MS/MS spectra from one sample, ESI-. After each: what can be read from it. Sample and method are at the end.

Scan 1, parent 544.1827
strong (>30%): 61.9884 175.0276 [C9H5NO3-•] 176.0354 [C9H6NO3-] 338.0883 [C15H16NO8-]
medium (5-30%): 59.0138 [C2H3O2-] 87.0089 [C3H3O3-] 139.0402 [C7H7O3-] 146.0246 481.2448 500.1929 [C26H30NO9- loss of CO2] 544.1830 [precursor]
weak (<5%): 92.0505 [C6H6N-] 148.0406 [C8H6NO2-] 309.2087
ID: Level 4: C27H30NO11-. Energy setting: 27.5.

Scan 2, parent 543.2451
strong (>30%): 543.2458 [precursor]
medium (5-30%): 123.0090 125.0246 [C6H5O3-] 139.0036 151.0038 169.0143 [C7H5O5-]
weak (<5%): 59.0138 [C2H3O2-] 71.0138 [C3H3O2-] 107.0140 111.0088 [C5H3O3-] 140.0117 [C6H4O4-•] 141.0197 [C6H5O4-] 168.0065 [C7H4O5-•] 271.0458 [C11H11O8-]
ID: The ion is C26H39O12-. (p = 0.98). Energy setting: 27.5.

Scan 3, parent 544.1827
strong (>30%): 175.0275 [C9H5NO3-•] 176.0353 [C9H6NO3-] 338.0882 [C15H16NO8-]
medium (5-30%): 61.9883 87.0089 [C3H3O3-] 500.1928 [C26H30NO9- loss of CO2] 544.1831 [precursor]
weak (<5%): 92.0506 146.0250 148.0405 177.0390 339.0914 456.3459 481.2432
ID: Formula only (level 4): ion C27H30NO11-; adduct uncertain. Energy setting: 27.5.

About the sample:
Species named by the depositors: Syzygium hancei
Acquired on: Q Exactive
Project: Reference metabolome of Syzygium hancei, several tissues, redundant spectra removed
